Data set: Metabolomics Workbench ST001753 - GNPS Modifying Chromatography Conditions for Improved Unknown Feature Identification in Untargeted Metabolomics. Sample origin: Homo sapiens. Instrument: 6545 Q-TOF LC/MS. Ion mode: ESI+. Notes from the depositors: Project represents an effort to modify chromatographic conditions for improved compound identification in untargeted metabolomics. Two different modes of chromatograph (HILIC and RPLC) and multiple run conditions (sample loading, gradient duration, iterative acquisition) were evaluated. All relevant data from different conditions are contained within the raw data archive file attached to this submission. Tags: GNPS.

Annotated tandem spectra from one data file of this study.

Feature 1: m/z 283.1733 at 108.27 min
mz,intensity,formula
43.018,6,C2H3O+
45.034,100,C2H5O+
57.071,7,C4H9+
71.087,5,C5H11+
89.059,33,C4H9O2+
121.103,6,C9H13+
133.084,12,
139.072,6,
177.087,16,
177.110,16,
214.918,8,
Best structure, with high confidence: Hexaethylene glycol, OCCOCCOCCOCCOCCOCCO (C12H26O7, [M+H]+). Class: Organooxygen compounds. (p = 0.93).
Chance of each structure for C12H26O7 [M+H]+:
  Hexaethylene glycol, OCCOCCOCCOCCOCCOCCO (0.93)
  none of these (0.07)

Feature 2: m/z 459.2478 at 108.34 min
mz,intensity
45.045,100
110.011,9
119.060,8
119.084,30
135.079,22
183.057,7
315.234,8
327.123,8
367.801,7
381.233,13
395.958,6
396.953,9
Not annotated.

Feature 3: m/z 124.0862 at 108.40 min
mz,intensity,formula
42.034,65,C2H4N+ (C4H6N2 lost)
66.034,12,C4H4N+ (C2H6N2 lost)
83.061,46,C4H7N2+ (C2H3N lost)
107.062,8,
124.087,100,C6H10N3+ precursor
The ion is C6H10N3+. (p = 1.00)

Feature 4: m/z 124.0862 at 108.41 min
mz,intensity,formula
42.034,63,C2H4N+ (C4H6N2 lost)
65.963,3,
66.033,10,C4H4N+ (C2H6N2 lost)
83.060,32,C4H7N2+ (C2H3N lost)
106.065,12,
107.061,10,C6H7N2+ (NH3 lost)
124.087,100,C6H10N3+ precursor
The ion is C6H10N3+. (p = 1.00)

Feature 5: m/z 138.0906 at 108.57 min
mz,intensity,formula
41.039,6,C3H5+ (C5H7NO lost)
43.017,8,C2H3O+ (C6H9N lost)
78.045,4,
79.054,4,C6H7+ (C2H5NO lost)
93.069,6,C7H9+ (CH3NO lost)
95.074,5,
96.083,14,
96.903,4,
105.051,6,
106.064,9,C7H8N+ (CH4O lost)
121.088,92,
138.091,100,C8H12NO+ precursor
The ion is C8H12NO+. (p = 0.99).
Chance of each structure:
  2,4,6-Trimethylpyridine 1-oxide, Cc1cc(C)[n+]([O-])c(C)c1 as [M+H]+ (0.17)
  1-hydroxy-3,4,5-trimethylpyridin-1-ium, Cc1c[n+](O)cc(C)c1C as [M]+ (0.09)
  1-hydroxy-2,3,4-trimethylpyridin-1-ium, Cc1cc[n+](O)c(C)c1C as [M]+ (0.09)
  1-hydroxy-2,3,6-trimethylpyridin-1-ium, Cc1ccc(C)[n+](O)c1C as [M]+ (0.08)
  2,4,5-trimethyl-1-oxidopyridin-1-ium, Cc1cc(C)[n+]([O-])cc1C as [M+H]+ (0.04)
  none of these (0.53)

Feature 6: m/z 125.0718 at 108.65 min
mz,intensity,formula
42.034,78,C2H4N+ (C4H5NO lost)
43.019,8,C2H3O+ (C4H6N2 lost)
84.045,100,C4H6NO+ (C2H3N lost)
125.071,14,C6H9N2O+ precursor
The ion is C6H9N2O+. (p = 0.91)

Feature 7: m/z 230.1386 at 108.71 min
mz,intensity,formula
41.036,3,
42.034,13,C2H4N+
55.054,4,C4H7+
82.066,24,C5H8N+
107.059,9,C6H7N2+
124.087,49,C6H10N3+
148.088,27,C8H10N3+ (C4H6N2 lost)
149.079,20,
189.110,8,
212.232,4,
230.139,100,C12H16N5+ precursor
The ion is C12H16N5+. Class: Diazines. (p = 0.94)

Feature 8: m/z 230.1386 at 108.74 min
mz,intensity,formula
42.034,23,C2H4N+
43.036,9,
58.065,21,C3H8N+
66.034,8,C4H4N+
82.065,13,C5H8N+
107.061,27,C6H7N2+
124.086,51,C6H10N3+
147.092,14,C9H11N2+ (C3H5N3 lost)
148.085,35,
149.081,5,C7H9N4+ (C5H7N lost)
156.890,7,
182.016,10,
189.115,15,C10H13N4+ (C2H3N lost)
212.237,11,
213.110,25,
213.229,2,
230.137,100,C12H16N5+ precursor
The ion is C12H16N5+. Class: Diazines. (p = 0.94)

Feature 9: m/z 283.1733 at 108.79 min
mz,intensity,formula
42.034,16,
43.018,26,C2H3O+
45.034,100,C2H5O+
89.059,36,C4H9O2+
95.049,14,C6H7O+
98.984,7,
109.061,5,
133.085,11,C6H13O3+
177.090,14,
177.108,13,
181.073,7,
265.158,16,
266.166,6,
Best structure, with high confidence: Hexaethylene glycol, OCCOCCOCCOCCOCCOCCO (C12H26O7, [M+H]+). (p = 0.90).
Chance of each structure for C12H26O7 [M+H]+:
  Hexaethylene glycol, OCCOCCOCCOCCOCCOCCO (0.90)
  none of these (0.10)

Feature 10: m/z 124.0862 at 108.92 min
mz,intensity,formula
42.035,61,C2H4N+ (C4H6N2 lost)
78.034,8,C5H4N+ (CH6N2 lost)
83.060,69,C4H7N2+ (C2H3N lost)
107.062,5,C6H7N2+ (NH3 lost)
122.021,4,
124.087,100,C6H10N3+ precursor
The ion is C6H10N3+. (p = 1.00)

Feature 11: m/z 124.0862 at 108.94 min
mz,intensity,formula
42.034,77,C2H4N+ (C4H6N2 lost)
43.029,10,
56.050,16,C3H6N+ (C3H4N2 lost)
66.033,5,C4H4N+ (C2H6N2 lost)
83.060,100,C4H7N2+ (C2H3N lost)
106.067,6,
107.058,6,
109.051,7,
124.086,71,C6H10N3+ precursor
The ion is C6H10N3+. (p = 1.00)

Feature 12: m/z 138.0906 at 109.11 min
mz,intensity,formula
67.054,11,C5H7+ (C3H5NO lost)
70.041,4,
93.056,12,
93.069,18,C7H9+ (CH3NO lost)
94.065,16,C6H8N+ (C2H4O lost)
95.072,7,
110.095,10,C7H12N+ (CO lost)
120.078,4,
121.088,36,
138.091,100,C8H12NO+ precursor
Ion C8H12NO+, likely [M+H]+ of C8H11NO; structure open. (p = 0.70).
Chance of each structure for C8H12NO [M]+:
  1-hydroxy-3,4,5-trimethylpyridin-1-ium, Cc1c[n+](O)cc(C)c1C (0.09)
  1-hydroxy-2,4,5-trimethylpyridin-1-ium, Cc1cc(C)[n+](O)cc1C (0.06)
  1-hydroxy-2,4,6-trimethylpyridin-1-ium, Cc1cc(C)[n+](O)c(C)c1 (0.06)
  1-hydroxy-2,3,4-trimethylpyridin-1-ium, Cc1cc[n+](O)c(C)c1C (0.05)
  none of these (0.74)

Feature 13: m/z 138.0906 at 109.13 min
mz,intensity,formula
41.038,9,C3H5+ (C5H7NO lost)
43.018,13,C2H3O+ (C6H9N lost)
53.039,8,C4H5+ (C4H7NO lost)
80.062,16,
94.065,11,C6H8N+ (C2H4O lost)
95.072,17,
96.081,5,C6H10N+ (C2H2O lost)
108.079,15,C7H10N+ (CH2O lost)
109.062,16,
120.084,8,
121.089,100,
136.075,7,
138.090,85,C8H12NO+ precursor
Ion C8H12NO+, likely [M+H]+ of C8H11NO; structure open. (p = 0.71).
Chance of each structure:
  2,4,6-Trimethylpyridine 1-oxide, Cc1cc(C)[n+]([O-])c(C)c1 as [M+H]+ (0.25)
  1-hydroxy-2,4,5-trimethylpyridin-1-ium, Cc1cc(C)[n+](O)cc1C as [M]+ (0.13)
  1-hydroxy-2,3,6-trimethylpyridin-1-ium, Cc1ccc(C)[n+](O)c1C as [M]+ (0.09)
  1-hydroxy-2,3,4-trimethylpyridin-1-ium, Cc1cc[n+](O)c(C)c1C as [M]+ (0.07)
  2,3,5-trimethyl-1-oxidopyridin-1-ium, Cc1cc(C)c(C)[n+]([O-])c1 as [M+H]+ (0.04)
  none of these (0.42)

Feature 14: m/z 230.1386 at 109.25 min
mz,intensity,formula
42.034,11,C2H4N+
57.069,9,C4H9+
66.033,7,C4H4N+
72.081,6,C4H10N+
82.065,15,C5H8N+
107.061,13,C6H7N2+
108.068,12,
115.087,6,
124.086,29,C6H10N3+
126.896,2,
136.086,7,C7H10N3+ (C5H6N2 lost)
148.086,39,C8H10N3+ (C4H6N2 lost)
149.079,4,
189.111,12,C10H13N4+ (C2H3N lost)
200.971,7,
230.138,100,C12H16N5+ precursor
The ion is C12H16N5+. (p = 0.94)

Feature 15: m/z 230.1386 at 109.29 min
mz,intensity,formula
41.038,5,C3H5+
42.034,20,C2H4N+
44.049,4,C2H6N+
58.066,14,C3H8N+
59.061,13,C2H7N2+
82.065,11,C5H8N+
83.048,13,
107.059,6,C6H7N2+
124.086,60,C6H10N3+
148.087,18,C8H10N3+ (C4H6N2 lost)
230.139,100,C12H16N5+ precursor
The ion is C12H16N5+. Class: Diazines. (p = 0.94)

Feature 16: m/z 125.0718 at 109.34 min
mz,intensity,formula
42.034,100,C2H4N+ (C4H5NO lost)
43.018,7,C2H3O+ (C4H6N2 lost)
67.018,12,C4H3O+ (C2H6N2 lost)
69.044,11,C3H5N2+ (C3H4O lost)
84.044,51,C4H6NO+ (C2H3N lost)
97.075,19,C5H9N2+ (CO lost)
107.059,10,C6H7N2+ (H2O lost)
125.071,26,C6H9N2O+ precursor
The ion is C6H9N2O+. (p = 0.91)

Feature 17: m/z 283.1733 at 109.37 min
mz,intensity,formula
45.034,100,C2H5O+
67.052,6,
69.069,11,C5H9+
89.060,26,C4H9O2+
133.085,12,C6H13O3+
Best structure, with high confidence: Hexaethylene glycol, OCCOCCOCCOCCOCCOCCO (C12H26O7, [M+H]+). Class: Organooxygen compounds. (p = 0.95).
Chance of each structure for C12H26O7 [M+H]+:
  Hexaethylene glycol, OCCOCCOCCOCCOCCOCCO (0.95)
  none of these (0.05)

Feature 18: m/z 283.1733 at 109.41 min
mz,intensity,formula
45.034,100,C2H5O+
89.060,40,C4H9O2+
97.064,5,C6H9O+
177.087,21,
178.091,15,
194.872,5,
265.203,8,
266.135,7,
Best structure, with high confidence: Hexaethylene glycol, OCCOCCOCCOCCOCCOCCO (C12H26O7, [M+H]+). (p = 0.93).
Chance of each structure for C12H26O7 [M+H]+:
  Hexaethylene glycol, OCCOCCOCCOCCOCCOCCO (0.93)
  none of these (0.07)

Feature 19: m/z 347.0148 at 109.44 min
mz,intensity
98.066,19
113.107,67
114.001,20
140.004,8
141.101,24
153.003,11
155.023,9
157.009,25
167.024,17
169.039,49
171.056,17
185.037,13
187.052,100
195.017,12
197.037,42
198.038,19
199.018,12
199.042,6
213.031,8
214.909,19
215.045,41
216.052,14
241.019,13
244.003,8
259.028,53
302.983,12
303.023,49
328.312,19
Not annotated.

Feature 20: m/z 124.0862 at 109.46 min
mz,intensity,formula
42.034,100,C2H4N+ (C4H6N2 lost)
66.034,6,C4H4N+ (C2H6N2 lost)
79.053,10,
83.060,54,C4H7N2+ (C2H3N lost)
106.067,4,
124.087,89,C6H10N3+ precursor
The ion is C6H10N3+. (p = 0.98)
